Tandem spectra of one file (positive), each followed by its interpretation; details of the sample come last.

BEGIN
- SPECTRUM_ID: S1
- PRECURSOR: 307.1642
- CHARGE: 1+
289.153[435] C16H21N2O3+ (loss of H2O)
272.126[367] C16H18NO3+ (loss of H2O + NH3)
244.131[521] C15H18NO2+ (loss of CH5NO2)
230.115[605] C14H16NO2+ (loss of C2H7NO2)
216.137[316] C14H18NO+ (loss of C2H5NO3)
216.100[206] C13H14NO2+ (loss of C3H9NO2)
215.092[153]
202.122[614] C13H16NO+
187.099[171]
174.088[442]
164.070[458] C9H10NO2+
150.053[740] C8H8NO2+
140.105[393] C8H14NO+
138.090[708] C8H12NO+
136.074[295] C8H10NO+
124.075[164] C7H10NO+
122.058[999] C7H8NO+
108.043[391] C6H6NO+
END
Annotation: Ion C16H23N2O4+, likely [M+H]+ of C16H22N2O4; structure open. RT = 4.3 min

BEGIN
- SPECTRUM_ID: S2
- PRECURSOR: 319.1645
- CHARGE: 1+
273.158[42] C16H21N2O2+ (loss of CH2O2)
259.144[75] C15H19N2O2+ (loss of C2H4O2)
258.110[60] C15H16NO3+ (loss of C2H7NO)
231.147[37]
195.084[42]
194.080[575] C10H12NO3+
176.069[156] C10H10NO2+
167.087[65]
166.085[642] C9H12NO2+
149.079[130]
148.074[999] C9H10NO+
136.074[46] C8H10NO+
135.065[107]
134.059[218] C8H8NO+
132.079[57] C9H10N+
124.074[38]
106.064[116] C7H8N+
END
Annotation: Ion C17H23N2O4+, likely [M+H]+ of C17H22N2O4; structure open. RT = 4.4 min

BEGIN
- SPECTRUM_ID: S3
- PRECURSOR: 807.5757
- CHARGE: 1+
434.296[30]
433.292[131]
417.289[36]
416.285[264]
415.282[999] C26H39O4+
413.266[84] C26H37O4+
357.279[71]
END
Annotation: Ion formula C48H80NaO8+; adduct and structure open. RT = 6.6 min

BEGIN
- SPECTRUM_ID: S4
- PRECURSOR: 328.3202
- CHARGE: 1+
328.320[999] C20H42NO2+ precursor
239.175[47]
226.908[22]
200.156[20]
188.164[115] C10H22NO2+
186.220[48] C12H28N+
170.154[22]
153.020[25]
123.079[22] C8H11O+
123.044[22]
END
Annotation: Ion formula C20H42NO2+; adduct and structure open. RT = 6.0 min

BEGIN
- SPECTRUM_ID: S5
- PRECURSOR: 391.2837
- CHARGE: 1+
356.264[244]
355.263[999] C24H35O2+ (loss of 2 H2O)
337.251[226] C24H33O+ (loss of 3 H2O)
309.257[265] C23H33+ (loss of CH6O4)
273.184[153] C18H25O2+
245.154[138]
227.178[149] C17H23+
213.162[191] C16H21+
199.147[171] C15H19+
193.120[180] C12H17O2+
185.131[161] C14H17+
161.131[338] C12H17+
159.115[355] C12H15+
147.116[319] C11H15+
145.100[161] C11H13+
135.115[192] C10H15+
133.100[142] C10H13+
119.085[181] C9H11+
END
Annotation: C24H40O5, seen as [M+H-H2O]+. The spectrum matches cholic acid, C1CC2C3C(O)CC4CC(O)CCC4(C)C3CC(O)C2(C)C1C(C)CCC(=O)O (MSI level 2). The isomer Muricholic acid (CC(CCC(=O)O)C1CCC2C3C(O)C(O)C4CC(O)CCC4(C)C3CCC12C) fits about as well. RT = 5.2 min

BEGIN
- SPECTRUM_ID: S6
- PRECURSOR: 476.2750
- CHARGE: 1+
476.274[65] C21H44NNaO7P+ precursor
435.240[72]
434.237[247]
433.231[999] C19H39NaO7P+ (loss of C2H5N)
415.220[172] C19H37NaO6P+ (loss of C2H7NO)
353.266[64]
314.278[88]
313.273[425] C19H37O3+
195.002[146] C3H9NaO6P+
176.991[44] C3H7NaO5P+
145.997[50] C2H6NNaO3P+
120.965[113]
END
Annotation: C21H44NO7P, [M+Na]+: LPE 16:0 or an isomer (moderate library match). RT = 7.0 min

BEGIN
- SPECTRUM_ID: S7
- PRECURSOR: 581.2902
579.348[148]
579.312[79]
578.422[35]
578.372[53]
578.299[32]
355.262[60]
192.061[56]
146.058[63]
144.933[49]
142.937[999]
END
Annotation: Unassigned. RT = 6.7 min

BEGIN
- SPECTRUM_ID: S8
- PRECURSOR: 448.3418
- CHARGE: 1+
432.339[47]
431.334[287]
430.331[999] C27H44NO3+ (loss of H2O)
128.069[125] C6H10NO2+
END
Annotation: Ion formula C27H46NO4+; adduct and structure open. Class: Steroids and steroid derivatives. RT = 4.7 min

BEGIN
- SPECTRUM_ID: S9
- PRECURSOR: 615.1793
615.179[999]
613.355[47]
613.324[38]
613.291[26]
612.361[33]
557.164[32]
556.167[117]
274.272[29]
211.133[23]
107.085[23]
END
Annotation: No annotation. RT = 5.8 min

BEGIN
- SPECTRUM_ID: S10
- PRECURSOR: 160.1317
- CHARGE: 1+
160.132[999] C8H18NO2+ precursor
120.952[30]
118.918[28]
116.070[39] C5H10NO2+ (loss of C3H8)
114.088[49]
101.059[690] C5H9O2+ (loss of C3H9N)
100.074[54] C5H10NO+ (loss of C3H8O)
98.975[38]
98.060[35] C5H8NO+ (loss of C3H10O)
96.081[28] C6H10N+ (loss of C2H8O2)
86.096[63] C5H12N+ (loss of C3H6O2)
84.957[35]
84.050[45]
83.047[355] C5H7O+ (loss of C3H11NO)
73.063[29] C4H9O+ (loss of C4H9NO)
72.939[30]
70.065[37] C4H8N+ (loss of C4H10O2)
60.082[121]
END
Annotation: Ion formula C8H18NO2+; adduct and structure open. RT = 0.3 min

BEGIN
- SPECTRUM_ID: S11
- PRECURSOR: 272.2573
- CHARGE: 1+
272.259[247] C16H34NO2+ precursor
256.262[67]
255.251[155]
254.247[999] C16H32NO+ (loss of H2O)
155.093[40]
104.071[65] C4H10NO2+
100.077[167]
88.074[77] C4H10NO+
86.059[63] C4H8NO+
84.958[42]
END
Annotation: Ion C16H34NO2+, likely [M+H]+ of C16H33NO2; structure open. RT = 5.9 min.
Candidates for C16H33NO2 [M+H]+, with the chance of each: CCCCCCCCCCCCN1CCOC(O)C1 (in silico) 11%; something else 89%

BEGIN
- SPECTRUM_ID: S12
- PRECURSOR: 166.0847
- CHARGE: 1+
121.082[49]
120.079[999] C8H10N+ phenylalanine immonium
110.033[78]
105.045[52]
104.056[105]
103.053[926] C8H7+ (loss of CH5NO2)
95.048[41] C6H7O+ (loss of C3H5NO)
93.069[96] C7H9+ from *Cc1ccccc1
91.053[108] C7H7+ benzyl/tropylium
84.959[142]
79.053[64] C6H7+ from *c1ccccc1
77.038[58]
END
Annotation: Putatively Phenylalanine (C9H11NO2, [M+H]+): C(=O)(O)C(N)Cc1ccccc1. RT = 0.6 min

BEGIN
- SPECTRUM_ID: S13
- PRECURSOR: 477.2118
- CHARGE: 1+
298.149[180]
297.148[939] C19H21O3+
280.141[237]
279.136[999] C19H19O2+
261.126[225] C19H17O+
252.109[50]
251.105[164] C17H15O2+
250.100[70]
238.093[149]
237.090[482] C16H13O2+
233.098[49]
225.088[138] C15H13O2+
224.080[83]
223.074[392] C15H11O2+
213.091[110] C14H13O2+
212.077[70]
211.074[257] C14H11O2+
199.073[185] C13H11O2+
END
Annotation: Ion C25H33O9+, likely [M+H]+ of C25H32O9; structure open. RT = 4.3 min

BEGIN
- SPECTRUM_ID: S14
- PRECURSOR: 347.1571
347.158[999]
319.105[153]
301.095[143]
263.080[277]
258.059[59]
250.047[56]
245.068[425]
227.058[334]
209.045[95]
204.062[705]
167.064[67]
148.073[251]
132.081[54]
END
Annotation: No confident match or formula. RT = 4.0 min

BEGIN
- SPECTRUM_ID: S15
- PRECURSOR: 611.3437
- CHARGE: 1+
611.342[95] C33H47N4O7+ precursor
595.337[62]
594.339[271]
593.334[703]
486.259[35]
470.258[91]
469.252[297]
468.249[999] C31H34NO3+
345.178[84] C19H25N2O4+
344.171[434] C22H22N3O+
343.165[167]
329.147[74] C18H21N2O4+
301.154[134]
194.080[39]
END
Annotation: Ion C33H47N4O7+, likely [M+H]+ of C33H46N4O7; structure open. RT = 4.5 min.
Candidates for C33H46N4O7 [M+H]+, with the chance of each: CCC1C(C=C2NC(Cc3[nH]c(CC4NC(=O)C(C(C)O)=C4C)c(C)c3CCC(=O)O)=C(CCC(=O)O)C2C)NC(=O)C1C 6%; CC=C1C(O)NC(Cc2[nH]c(C=c3[nH]c(=C(O)C4NC(=O)C(C)C4CC)c(C)c3CCC(=O)O)c(CCC(=O)O)c2C)C1C 6%; something else 88%

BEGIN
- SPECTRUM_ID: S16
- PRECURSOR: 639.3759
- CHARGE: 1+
595.344[46] C33H47N4O6+ (loss of C2H4O)
594.334[274]
593.333[725]
470.255[69]
469.253[359]
468.249[999] C26H34N3O5+
466.239[42]
450.238[44] C26H32N3O4+
345.174[40]
344.171[369] C22H22N3O+
343.164[145]
329.150[40]
301.153[96] C17H21N2O3+
180.101[38]
END
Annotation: Ion C35H51N4O7+, likely [M+H]+ of C35H50N4O7; structure open. RT = 4.8 min

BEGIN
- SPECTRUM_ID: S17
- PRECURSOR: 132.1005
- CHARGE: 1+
132.100[699] C6H14NO2+ precursor
130.084[41]
112.021[75]
102.054[51] C4H8NO2+ (loss of C2H6)
85.084[55]
84.080[999] C5H10N+ (loss of CH4O2)
84.044[44] C4H6NO+ (loss of C2H8O)
72.080[51] C4H10N+ (loss of C2H4O2)
70.065[39]
58.066[154]
END
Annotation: Ion formula C6H14NO2+; adduct and structure open. RT = 0.2 min

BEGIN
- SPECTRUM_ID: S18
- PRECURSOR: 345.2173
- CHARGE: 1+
345.216[310] C20H29N2O3+ precursor
286.201[179]
285.196[999] C18H25N2O+ (loss of C2H4O2)
284.200[447] C19H26NO+ (loss of CH3NO2)
220.080[69]
219.075[197] C11H11N2O3+
206.066[105]
201.100[104] C12H13N2O+
187.084[88] C11H11N2O+
186.081[72]
185.076[69]
184.074[187] C12H10NO+
172.037[127] C10H6NO2+
170.058[76] C11H8NO+
162.053[95] C9H8NO2+
161.068[142]
147.056[258]
146.059[381] C9H8NO+
END
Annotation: Ion C20H29N2O3+, likely [M+H]+ of C20H28N2O3; structure open. RT = 5.9 min

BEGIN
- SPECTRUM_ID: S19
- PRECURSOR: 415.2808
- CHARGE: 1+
415.281[884] C24H40NaO4+ precursor
358.280[290]
357.279[999] C24H37O2+ (loss of H3NaO2)
339.269[179]
261.184[195] C17H25O2+
247.167[224]
215.178[219] C16H23+
201.165[126]
175.147[159] C13H19+
163.147[124] C12H19+
161.130[301] C12H17+
149.130[171] C11H17+
147.115[322] C11H15+
135.115[335] C10H15+
121.100[165] C9H13+
119.084[166] C9H11+
109.101[133] C8H13+
95.084[128] C7H11+
END
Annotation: [M+Na]+ of C24H40O4: ChenoDeoxyCholic acid, CC(CCC(=O)O)C1CCC2C3C(O)CC4CC(O)CCC4(C)C3CCC12C, or an isomer much like it. RT = 6.2 min.
Candidates for C24H40O4 [M+Na]+, with the chance of each: Deoxycholic acid, CC(CCC(=O)O)C1CCC2C3CCC4CC(O)CCC4(C)C3CC(O)C12C 30%; ChenoDeoxyCholic acid, CC(CCC(=O)O)C1CCC2C3C(O)CC4CC(O)CCC4(C)C3CCC12C 6%; CC(CCC(=O)O)C1CCC2C3CCC4CC(O)CCC4(C)C3C(O)CC12C 5%; Hyodeoxycholic acid, CC(CCC(=O)O)C1CCC2C3CC(O)C4CC(O)CCC4(C)C3CCC12C 3%; something else 56%

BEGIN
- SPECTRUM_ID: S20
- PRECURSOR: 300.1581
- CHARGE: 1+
243.148[92]
216.072[72]
215.067[199] C13H11O3+ (loss of C5H11N)
198.065[43]
197.058[250] C13H9O2+
188.081[46]
187.073[145] C12H11O2+
179.131[71]
170.070[56]
169.063[999] C12H9O+
149.059[108] C9H9O2+
142.075[72]
141.069[392] C11H9+
138.094[82]
131.085[42] C10H11+
131.048[46] C9H7O+
123.042[115] C7H7O2+
112.073[110]
END
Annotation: Ion formula C18H22NO3+; adduct and structure open. RT = 5.3 min

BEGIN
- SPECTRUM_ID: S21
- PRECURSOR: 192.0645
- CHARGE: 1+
165.054[67]
147.063[113]
146.058[999] C9H8NO+ (loss of CH2O2)
135.042[71]
132.042[175] C8H6NO+ (loss of C2H4O2)
129.049[73]
128.048[621] C9H6N+ (loss of CH2O2 + H2O)
118.065[107] C8H8N+ (loss of C2H2O3)
107.048[86]
104.048[44] C7H6N+ (loss of C3H4O3)
91.054[31] C7H7+
END
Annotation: [M+H]+ of (2-oxo-2,3-dihydro-1H-indol-3-yl)acetic acid (C10H9NO3); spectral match. O=C(O)CC1C(O)=Nc2ccccc21 The isomer 2-oxo-1,2,3,4-tetrahydroquinoline-4-carboxylic acid (O=C1CC(C(=O)O)c2ccccc2N1) fits about as well. RT = 3.2 min

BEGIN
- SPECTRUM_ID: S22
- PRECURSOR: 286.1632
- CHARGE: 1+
240.154[74]
172.059[999] C7H10NO4+
154.048[79] C7H8NO3+
144.064[410] C6H10NO3+
142.086[89] C7H12NO2+
128.069[103] C6H10NO2+
126.053[124] C6H8NO2+
107.047[46] C7H7O+
96.080[45] C6H10N+
END
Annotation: Ion C14H24NO5+, likely [M+H]+ of C14H23NO5; structure open. RT = 3.3 min

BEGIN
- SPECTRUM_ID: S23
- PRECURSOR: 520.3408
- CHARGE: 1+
520.338[188] C26H51NO7P+ precursor
518.349[63]
517.319[130]
499.326[37]
481.331[58]
479.313[44]
435.177[47]
337.272[77] C21H37O3+
335.179[39]
209.077[40]
185.078[50] C9H13O4+
184.072[999] C5H15NO4P+
140.066[36]
133.097[42]
123.080[53] C8H11O+
104.106[242] C5H14NO+
86.096[43] C5H12N+
81.067[61]
END
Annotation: Level 3: LPC 18:2 | C26H50NO7P | [M+H]+. RT = 6.8 min

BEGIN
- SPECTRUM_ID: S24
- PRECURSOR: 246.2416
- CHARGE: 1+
246.242[999] C14H32NO2+ precursor
229.236[28]
228.231[177] C14H30NO+ (loss of H2O)
202.215[17] C12H28NO+ (loss of C2H4O)
107.087[19]
106.085[53]
102.090[70]
95.084[15] C7H11+
88.074[127]
70.066[23]
67.053[15] C5H7+
END
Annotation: Ion formula C14H32NO2+; adduct and structure open. RT = 5.1 min

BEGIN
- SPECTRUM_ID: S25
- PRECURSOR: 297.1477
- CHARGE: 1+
279.137[517] C19H19O2+ (loss of H2O)
251.104[319] C17H15O2+ (loss of C2H6O)
238.093[220]
237.090[999] C16H13O2+ (loss of C3H8O)
233.096[229]
225.089[168] C15H13O2+ (loss of C4H8O)
223.074[927] C15H11O2+ (loss of C4H10O)
220.087[202]
219.079[437] C16H11O+ (loss of C3H10O2)
213.089[183] C14H13O2+ (loss of C5H8O)
211.073[976] C14H11O2+ (loss of C5H10O)
209.094[221] C15H13O+ (loss of C4H8O2)
199.074[429] C13H11O2+ (loss of C6H10O)
197.058[278] C13H9O2+
195.079[376] C14H11O+
194.072[187]
191.086[178]
165.066[179]
END
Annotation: Ion formula C19H21O3+; adduct and structure open. RT = 4.3 min

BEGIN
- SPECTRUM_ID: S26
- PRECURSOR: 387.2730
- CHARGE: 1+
385.225[56]
261.134[64]
260.135[37]
206.134[102]
205.130[999] C10H18N2NaO+
196.130[69]
178.118[235] C9H17NNaO+
126.089[41]
121.100[38]
107.085[34]
105.068[33]
END
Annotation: Ion formula C20H36N4NaO2+; adduct and structure open. RT = 4.3 min

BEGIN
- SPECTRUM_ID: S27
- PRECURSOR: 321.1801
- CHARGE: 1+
285.158[37]
275.173[71] C16H23N2O2+ (loss of CH2O2)
261.158[61] C15H21N2O2+ (loss of C2H4O2)
233.164[95] C14H21N2O+ (loss of C3H4O3)
196.095[210] C10H14NO3+
179.088[38]
178.085[356] C10H12NO2+
169.103[66]
168.100[681] C9H14NO2+
151.094[90]
150.090[999] C9H12NO+
137.077[56]
136.074[671] C8H10NO+
134.095[57] C9H12N+
126.090[270] C7H12NO+
109.082[46]
108.080[757] C7H10N+
83.084[147] C6H11+
END
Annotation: Ion C17H25N2O4+, likely [M+H]+ of C17H24N2O4; structure open. RT = 4.5 min

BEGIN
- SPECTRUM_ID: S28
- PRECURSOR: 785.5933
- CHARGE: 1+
375.289[87]
359.285[41]
358.281[265]
357.278[999] C24H37O2+
340.271[46]
339.268[153] C24H35O+
END
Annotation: Ion formula C48H81O8+; adduct and structure open. RT = 6.2 min.
Candidates for C24H40O4 [2M+H]+, with the chance of each: ChenoDeoxyCholic acid, CC(CCC(=O)O)C1CCC2C3C(O)CC4CC(O)CCC4(C)C3CCC12C 30%; Hyodeoxycholic acid, CC(CCC(=O)O)C1CCC2C3CC(O)C4CC(O)CCC4(C)C3CCC12C 6%; something else 64%

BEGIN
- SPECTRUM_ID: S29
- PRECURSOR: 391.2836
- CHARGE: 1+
356.266[111]
355.262[475] C24H35O2+ (loss of 2 H2O)
337.251[216] C24H33O+ (loss of 3 H2O)
310.260[238]
309.257[999] C23H33+ (loss of CH6O4)
227.178[104] C17H23+
215.178[228] C16H23+
213.162[181] C16H21+
201.163[194] C15H21+
199.146[250] C15H19+
185.131[102] C14H17+
161.132[120] C12H17+
159.116[128] C12H15+
149.131[218] C11H17+
147.115[166] C11H15+
145.100[571] C11H13+
133.100[103] C10H13+
107.084[106] C8H11+
END
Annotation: C24H38O4, seen as [M+H]+. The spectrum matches 12-Ketolithocholic acid, CC(CCC(=O)O)C1CCC2C3CCC4CC(O)CCC4(C)C3CC(=O)C12C (MSI level 2). RT = 6.2 min

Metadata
Organism: Homo sapiens
Instrument: maXis
Preparation in this study: C18 reversed-phase UPLC coupled to a Bruker Daltonics maXis Impact QTOF mass spectrometer for untargeted metabolomics.
Study design: Untargeted metabolomics of human fecal and plasma samples, a subset of two larger datasets, matched between the two sample types.
Method: C18 RP-UPLC, Bruker maXis Impact
Data set: ONR Fecal match - ONR Plasma match
